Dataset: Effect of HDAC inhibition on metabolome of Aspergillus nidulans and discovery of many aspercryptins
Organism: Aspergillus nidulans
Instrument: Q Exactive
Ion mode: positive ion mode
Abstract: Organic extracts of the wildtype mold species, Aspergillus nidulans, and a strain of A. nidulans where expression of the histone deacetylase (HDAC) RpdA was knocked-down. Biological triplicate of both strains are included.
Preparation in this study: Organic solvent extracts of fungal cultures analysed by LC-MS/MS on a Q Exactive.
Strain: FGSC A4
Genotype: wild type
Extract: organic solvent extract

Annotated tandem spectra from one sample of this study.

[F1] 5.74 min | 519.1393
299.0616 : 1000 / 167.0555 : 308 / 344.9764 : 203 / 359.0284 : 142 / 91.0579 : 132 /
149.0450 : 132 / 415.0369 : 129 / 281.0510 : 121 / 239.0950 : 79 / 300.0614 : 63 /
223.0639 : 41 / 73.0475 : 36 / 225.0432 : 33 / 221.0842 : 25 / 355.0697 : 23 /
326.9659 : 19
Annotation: Unknown.

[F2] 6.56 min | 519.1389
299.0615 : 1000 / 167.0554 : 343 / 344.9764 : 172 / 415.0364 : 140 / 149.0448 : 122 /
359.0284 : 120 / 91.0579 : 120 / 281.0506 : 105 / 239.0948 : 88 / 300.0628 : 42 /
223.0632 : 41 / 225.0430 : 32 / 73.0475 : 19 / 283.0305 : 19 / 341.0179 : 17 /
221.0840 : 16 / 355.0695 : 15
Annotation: Not annotated.

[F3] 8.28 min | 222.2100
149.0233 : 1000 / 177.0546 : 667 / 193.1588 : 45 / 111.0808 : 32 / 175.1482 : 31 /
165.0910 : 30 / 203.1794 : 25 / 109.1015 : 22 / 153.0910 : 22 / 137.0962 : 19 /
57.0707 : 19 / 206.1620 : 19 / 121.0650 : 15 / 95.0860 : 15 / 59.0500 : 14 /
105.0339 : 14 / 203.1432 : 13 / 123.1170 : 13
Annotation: Not annotated.

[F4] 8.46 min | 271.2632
271.2631 : 1000 = precursor / 103.0758 : 195 = C5H11O2+ / 83.0862 : 193 = C6H11+ / 71.0863 : 191 = C5H11+ / 97.1016 : 187 = C7H13+ /
57.0707 : 169 = C4H9+ / 69.0707 : 162 = C5H9+ / 85.1018 : 161 = C6H13+ / 95.0860 : 160 = C7H11+ / 109.1016 : 128 = C8H13+ /
81.0705 : 110 = C6H9+ / 117.0913 : 102 = C6H13O2+ / 111.1172 : 102 = C8H15+ / 229.2161 : 101 = C14H29O2+ loss of C3H6 / 123.1171 : 91 = C9H15+ /
135.1168 : 83 = C10H15+ / 121.1013 : 80 = C9H13+ / 107.0859 : 55 = C8H11+
Annotation: C17H35O2+; most likely C17H34O2 as [M+H]+. No structure assigned. Likely class: Fatty Acyls.

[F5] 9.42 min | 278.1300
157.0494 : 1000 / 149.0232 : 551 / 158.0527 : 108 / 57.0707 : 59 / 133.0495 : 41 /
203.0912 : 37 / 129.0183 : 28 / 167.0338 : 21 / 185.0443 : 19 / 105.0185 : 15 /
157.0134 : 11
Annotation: Unassigned.

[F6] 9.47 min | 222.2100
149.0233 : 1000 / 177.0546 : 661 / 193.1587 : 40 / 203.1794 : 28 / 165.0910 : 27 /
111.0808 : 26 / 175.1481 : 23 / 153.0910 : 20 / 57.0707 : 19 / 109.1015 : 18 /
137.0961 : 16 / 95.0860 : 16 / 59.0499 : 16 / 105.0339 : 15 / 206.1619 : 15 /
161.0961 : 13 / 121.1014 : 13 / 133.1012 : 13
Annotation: Unknown.

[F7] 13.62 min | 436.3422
149.0233 : 1000 = C8H5O3+ / 167.0339 : 305 = C8H7O4+ / 71.0863 : 199 = C5H11+ / 98.9846 : 178 / 57.0707 : 87 = C4H9+ /
210.9499 : 61 / 212.9473 : 56 / 150.0267 : 49 / 279.1586 : 19 / 85.1017 : 17 /
168.0370 : 16 / 106.0504 : 15 / 157.0835 : 14 / 199.2375 : 14 / 308.1361 : 14 /
191.7907 : 13 / 254.7936 : 13 / 300.2622 : 12
Annotation: C26H46NO4+; most likely C26H42O4 as [M+NH4]+. No structure assigned. Likely class: Benzene and substituted derivatives.
Chance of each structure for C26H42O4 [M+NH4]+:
  Dinonyl phthalate, CCCCCCCCCOC(=O)c1ccccc1C(=O)OCCCCCCCCC, p=0.11
  Octyl decyl phthalate, CCCCCCCCCCOC(=O)c1ccccc1C(=O)OCCCCCCCC, p=0.05
  1-O-heptyl 2-O-undecyl benzene-1,2-dicarboxylate, CCCCCCCCCCCOC(=O)c1ccccc1C(=O)OCCCCCCC, p=0.04
  bis(2-ethylheptyl) benzene-1,2-dicarboxylate, CCCCCC(CC)COC(=O)c1ccccc1C(=O)OCC(CC)CCCCC, p=0.03
  other, p=0.77

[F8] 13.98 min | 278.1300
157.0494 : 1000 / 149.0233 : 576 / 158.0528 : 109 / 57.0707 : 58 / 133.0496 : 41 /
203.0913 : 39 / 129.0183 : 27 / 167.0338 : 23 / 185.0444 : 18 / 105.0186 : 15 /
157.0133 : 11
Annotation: Unassigned.

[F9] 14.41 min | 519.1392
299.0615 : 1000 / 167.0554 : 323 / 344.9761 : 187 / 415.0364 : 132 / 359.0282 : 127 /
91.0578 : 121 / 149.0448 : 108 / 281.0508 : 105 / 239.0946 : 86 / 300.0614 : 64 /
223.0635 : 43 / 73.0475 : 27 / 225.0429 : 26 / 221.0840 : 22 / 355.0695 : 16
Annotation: Unassigned.

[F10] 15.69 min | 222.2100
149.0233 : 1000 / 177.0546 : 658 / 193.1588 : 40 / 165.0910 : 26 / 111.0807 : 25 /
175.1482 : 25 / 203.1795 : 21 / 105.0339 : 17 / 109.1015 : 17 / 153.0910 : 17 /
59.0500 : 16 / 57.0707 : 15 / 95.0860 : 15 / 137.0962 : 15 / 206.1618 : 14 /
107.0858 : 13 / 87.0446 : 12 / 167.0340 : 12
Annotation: No confident match or formula.

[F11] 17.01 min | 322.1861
157.0495 : 1000 = C7H9O4+ / 149.0233 : 490 = C8H5O3+ / 203.0914 : 489 = C9H15O5+ / 111.1171 : 60 = C8H15+ / 158.0528 : 56 /
171.1378 : 55 = C10H19O2+ / 57.0707 : 50 = C4H9+ / 299.0612 : 43 / 89.0602 : 40 / 187.9879 : 38 /
303.9207 : 38 / 150.0264 : 36 / 95.0861 : 28 / 109.1014 : 23 / 151.0964 : 23 /
277.1281 : 23 / 71.0862 : 23 / 178.9880 : 22
Annotation: C14H28NO7+; most likely C14H24O7 as [M+NH4]+. No structure assigned. Likely class: Carboxylic acids and derivatives.
Chance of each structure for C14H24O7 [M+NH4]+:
  CCCCOC(=O)CC(O)(CC(=O)OCC)C(=O)OCC, p=0.14
  triethyl 2-ethoxypropane-1,2,3-tricarboxylate, CCOC(=O)CC(CC(=O)OCC)(OCC)C(=O)OCC, p=0.07
  diethyl 2-(diethoxymethyl)-3-formylbutanedioate, CCOC(=O)C(C=O)C(C(=O)OCC)C(OCC)OCC, p=0.05
  other, p=0.74

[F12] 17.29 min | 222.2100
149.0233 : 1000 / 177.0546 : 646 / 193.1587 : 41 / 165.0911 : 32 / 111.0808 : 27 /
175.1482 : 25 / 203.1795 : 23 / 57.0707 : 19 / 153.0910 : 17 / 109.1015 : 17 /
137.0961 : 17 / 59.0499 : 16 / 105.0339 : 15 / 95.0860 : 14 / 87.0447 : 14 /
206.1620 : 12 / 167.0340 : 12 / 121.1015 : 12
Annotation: Not annotated.

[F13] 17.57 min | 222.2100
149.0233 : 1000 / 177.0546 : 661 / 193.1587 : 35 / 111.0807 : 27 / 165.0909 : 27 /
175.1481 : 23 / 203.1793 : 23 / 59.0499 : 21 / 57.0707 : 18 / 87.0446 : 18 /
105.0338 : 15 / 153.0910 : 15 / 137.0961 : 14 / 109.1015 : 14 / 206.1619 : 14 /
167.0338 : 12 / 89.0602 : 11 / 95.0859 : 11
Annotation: Unknown.

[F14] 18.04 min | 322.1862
157.0496 : 1000 = C7H9O4+ / 203.0914 : 536 = C9H15O5+ / 149.0234 : 413 = C8H5O3+ / 299.0620 : 67 / 57.0707 : 65 = C4H9+ /
171.1379 : 61 = C10H19O2+ / 111.1171 : 53 = C8H15+ / 74.0971 : 45 / 71.0862 : 43 = C5H11+ / 89.0602 : 41 = C4H9O2+ /
151.0966 : 41 = C6H15O4+ / 303.9218 : 34 / 109.1015 : 23 / 204.0949 : 22 / 277.1282 : 21 /
167.0341 : 19 / 101.0601 : 19 / 150.0266 : 18
Annotation: C14H28NO7+; most likely C14H24O7 as [M+NH4]+. No structure assigned. Likely class: Carboxylic acids and derivatives.
Chance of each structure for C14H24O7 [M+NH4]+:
  CCCCOC(=O)CC(O)(CC(=O)OCC)C(=O)OCC, p=0.14
  triethyl 2-ethoxypropane-1,2,3-tricarboxylate, CCOC(=O)CC(CC(=O)OCC)(OCC)C(=O)OCC, p=0.07
  diethyl 2-(diethoxymethyl)-3-formylbutanedioate, CCOC(=O)C(C=O)C(C(=O)OCC)C(OCC)OCC, p=0.05
  other, p=0.74

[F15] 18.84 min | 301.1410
301.1408 : 1000 = precursor / 89.0603 : 117 / 133.0860 : 100 / 283.1753 : 80 / 245.0784 : 49 = C12H14NaO4+ loss of C4H8 /
173.1329 : 40 = C13H17+ / 177.1118 : 38 / 95.0859 : 36 = C7H11+ / 109.1014 : 36 = C8H13+ / 283.0599 : 35 /
81.0704 : 34 = C6H9+ / 255.0654 : 31 / 71.0863 : 30 = C5H11+ / 133.1013 : 24 = C10H13+ / 85.1018 : 15 = C6H13+ /
97.1015 : 14 = C7H13+ / 57.0707 : 13 = C4H9+ / 121.1012 : 12 = C9H13+
Annotation: C16H22NaO4+; most likely C16H22O4 as [M+Na]+. No structure assigned.

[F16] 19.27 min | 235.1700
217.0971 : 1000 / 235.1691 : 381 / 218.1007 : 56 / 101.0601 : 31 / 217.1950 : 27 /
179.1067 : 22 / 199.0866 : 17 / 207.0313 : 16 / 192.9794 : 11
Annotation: Unassigned.

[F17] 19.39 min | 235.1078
217.0972 : 1000 = C12H13N2O2+ loss of H2O / 235.1077 : 623 = precursor / 218.1008 : 48 / 217.1951 : 47 / 101.0602 : 42 = C5H9O2+ /
179.1068 : 30 / 192.9795 : 27 / 207.0314 : 23 / 199.0867 : 20 / 164.9846 : 16 /
95.0860 : 11 / 159.0653 : 10 / 175.1484 : 10
Annotation: C12H15N2O3+; most likely C12H14N2O3 as [M+H]+. No structure assigned.
Chance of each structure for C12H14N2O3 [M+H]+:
  2-(3-hydroxybutyl)-3H-benzimidazole-5-carboxylic acid, CC(O)CCc1nc2ccc(C(=O)O)cc2[nH]1, p=0.17
  3-oxo-2-propyl-2,4-dihydro-1H-quinoxaline-5-carboxylic acid, CCCC1Nc2cccc(C(=O)O)c2NC1=O, p=0.04
  other, p=0.79

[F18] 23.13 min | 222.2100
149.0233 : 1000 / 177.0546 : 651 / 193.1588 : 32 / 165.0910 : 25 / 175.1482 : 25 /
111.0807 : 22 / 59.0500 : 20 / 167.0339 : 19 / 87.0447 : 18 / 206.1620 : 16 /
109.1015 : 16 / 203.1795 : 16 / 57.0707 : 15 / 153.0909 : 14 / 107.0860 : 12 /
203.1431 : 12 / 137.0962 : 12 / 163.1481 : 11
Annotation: No confident match or formula.

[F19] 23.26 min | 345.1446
345.1443 : 1000 = precursor / 152.0706 : 699 = C8H10NO2+ / 194.0812 : 296 = C10H12NO3+ / 206.0813 : 106 = C11H12NO3+ / 192.0655 : 42 = C10H10NO3+ /
101.0238 : 42 = C4H5O3+ / 327.1341 : 35 = C18H19N2O4+ loss of H2O / 134.0602 : 28 / 136.0758 : 17 / 153.0738 : 17 /
89.0604 : 16 / 163.0752 : 16 / 91.0547 : 15 / 164.0786 : 15 / 119.0341 : 14 /
133.0859 : 12 / 195.0845 : 11 / 149.0235 : 11
Annotation: Composition C18H21N2O5+; not identified further.

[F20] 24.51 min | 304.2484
111.1171 : 1000 = C8H15+ / 199.1692 : 175 = C12H23O2+ / 69.0706 : 137 = C5H9+ / 100.0761 : 95 / 113.0600 : 43 = C6H9O2+ /
226.8935 : 30 / 112.1204 : 28 / 280.8672 : 20 / 208.8832 : 18 / 239.9710 : 16 /
89.0603 : 15 / 253.8806 : 12 / 71.0499 : 11 / 71.0863 : 11 / 259.2421 : 11 /
280.9049 : 10
Annotation: Composition C16H34NO4+; not identified further. Likely class: Carboxylic acids and derivatives.

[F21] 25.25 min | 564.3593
89.0603 : 1000 = C4H9O2+ / 133.0860 : 970 = C6H13O3+ / 177.1122 : 332 = C8H17O4+ / 87.0446 : 114 = C4H7O2+ / 131.0704 : 54 = C6H11O3+ /
107.0706 : 23 / 221.1380 : 21 / 179.0706 : 21 / 134.0900 : 17 / 239.1501 : 13 /
171.8034 : 13 / 350.3188 : 13 / 175.0972 : 12 = C8H15O4+ / 396.8114 : 11
Annotation: Formula C24H50O13, ion [M+NH4]+. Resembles dodecaethylene glycol (OCCOCCOCCOCCOCCOCCOCCOCCOCCOCCOCCOCCO) but not peak for peak; possibly an isomer. Compound class: Organic oxygen compounds / Organooxygen compounds.

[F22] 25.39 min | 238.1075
238.1073 : 1000 = precursor / 220.0968 : 344 = C12H14NO3+ loss of H2O / 163.0753 : 115 = C10H11O2+ loss of C2H5NO2 / 177.9923 : 88 / 105.0339 : 44 = C7H5O+ /
91.0547 : 43 = C7H7+ / 59.0500 : 36 = C3H7O+ / 163.9766 : 18 / 195.1127 : 14 / 145.9661 : 13 /
221.1003 : 12 / 89.0602 : 12 / 195.1213 : 12 / 208.0029 : 10 / 189.9921 : 9 /
87.0446 : 9 / 197.1536 : 9 / 109.1015 : 9
Annotation: Composition C12H16NO4+; not identified further.

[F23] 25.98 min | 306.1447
170.1288 : 1000 = C8H16N3O+ / 306.1448 : 452 = precursor / 153.1022 : 424 = C8H13N2O+ / 137.0234 : 240 = C7H5O3+ / 111.1172 : 152 = C8H15+ /
112.1205 : 150 / 208.0968 : 137 = C11H14NO3+ loss of C4H6N2O / 72.0815 : 80 = C4H10N+ / 289.1183 : 68 = C15H17N2O4+ loss of NH3 / 194.0813 : 51 = C10H12NO3+ /
70.0659 : 43 = C4H8N+ / 107.0706 : 41 = C4H11O3+ / 69.0706 : 39 / 89.0603 : 39 / 263.1390 : 35 /
200.1728 : 31 / 245.1286 : 28 / 171.1321 : 27
Annotation: C15H20N3O4+; most likely C15H19N3O4 as [M+H]+. No structure assigned.

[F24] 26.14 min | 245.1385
245.1385 : 1000 = precursor / 129.0547 : 445 = C6H9O3+ / 111.0444 : 418 = C6H7O2+ / 187.0965 : 383 = C9H15O4+ loss of C3H6O / 169.0859 : 207 = C9H13O3+ loss of C3H8O2 /
147.0652 : 174 = C6H11O4+ loss of C6H10O / 101.0601 : 161 = C5H9O2+ / 227.1279 : 60 = C12H19O4+ loss of H2O / 95.0860 : 48 = C7H11+ / 83.0497 : 43 = C5H7O+ /
70.0659 : 41 / 120.0810 : 40 / 141.0910 : 39 = C8H13O2+ / 198.9892 : 35 / 123.0806 : 33 = C8H11O+ /
86.0970 : 33 / 125.0964 : 28 = C8H13O+ / 115.0399 : 27 = C5H7O3+
Annotation: Composition C12H21O5+; not identified further.

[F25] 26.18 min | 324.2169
149.0233 : 1000 = C8H5O3+ / 301.0242 : 190 / 57.0707 : 129 = C4H9+ / 205.0859 : 49 / 310.0472 : 36 /
252.0079 : 35 / 283.0135 : 34 / 150.0267 : 33 / 167.0339 : 27 / 223.0967 : 26 /
265.0025 : 23 / 157.0496 : 22 / 251.0002 : 21 / 158.0529 : 20 / 301.9872 : 14 /
302.0268 : 14 / 279.1588 : 13 / 127.0391 : 13
Annotation: C18H30NO4+; most likely C18H26O4 as [M+NH4]+. No structure assigned. Likely class: Benzene and substituted derivatives.

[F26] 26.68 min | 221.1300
179.1179 : 1000 = C10H15N2O+ loss of C2H2O / 161.1073 : 425 = C10H13N2+ loss of C2H4O2 / 137.1074 : 135 = C8H13N2+ loss of C4H4O2 / 152.0567 : 86 / 205.1587 : 74 /
193.1587 : 45 / 164.0567 : 39 / 175.1482 : 28 / 180.1214 : 28 / 165.0910 : 27 /
111.0807 : 22 / 203.1794 : 21 / 87.0446 : 19 / 206.1622 : 16 / 153.0910 : 15 /
69.0706 : 14 / 109.1015 : 13 / 105.0339 : 13
Annotation: C12H17N2O2+; most likely C12H16N2O2 as [M+H]+. No structure assigned.
Chance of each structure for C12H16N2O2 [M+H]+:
  N-(2-acetamido-4,5-dimethylphenyl)acetamide, CC(=O)Nc1cc(C)c(C)cc1NC(C)=O, p=0.30
  other, p=0.70

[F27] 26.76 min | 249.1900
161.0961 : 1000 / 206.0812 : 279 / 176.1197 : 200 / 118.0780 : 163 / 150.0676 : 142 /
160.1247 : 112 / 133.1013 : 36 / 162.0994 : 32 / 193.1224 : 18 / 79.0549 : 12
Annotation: Unknown.

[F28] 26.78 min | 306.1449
170.1288 : 1000 = C8H16N3O+ / 153.1023 : 448 = C8H13N2O+ / 306.1448 : 419 = precursor / 137.0234 : 251 = C7H5O3+ / 208.0969 : 119 = C11H14NO3+ loss of C4H6N2O /
111.1172 : 80 = C8H15+ / 72.0815 : 73 = C4H10N+ / 112.1205 : 62 / 194.0813 : 35 / 284.0214 : 27 /
107.0707 : 22 / 171.1318 : 20 / 89.0603 : 18 / 289.1180 : 18 / 266.0111 : 17 /
200.1725 : 17 / 69.0706 : 16 / 259.2419 : 16
Annotation: C15H20N3O4+; most likely C15H19N3O4 as [M+H]+. No structure assigned.

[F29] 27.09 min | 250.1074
206.0812 : 1000 = C11H12NO3+ loss of C2H4O / 161.0962 : 628 = C11H13O+ loss of C2H3NO3 / 250.1074 : 330 = precursor / 176.1197 : 111 = C12H16O+• / 118.0780 : 110 = C9H10+• /
162.0994 : 103 / 150.0676 : 91 / 160.1248 : 74 / 149.0235 : 60 = C8H5O3+ / 207.0847 : 35 /
120.0573 : 29 / 133.1013 : 24 / 152.0469 : 24 / 177.1229 : 23 / 177.0547 : 21 /
194.0813 : 21 / 59.0500 : 17 / 233.0810 : 14
Annotation: Tentative composition C13H16NO4+.
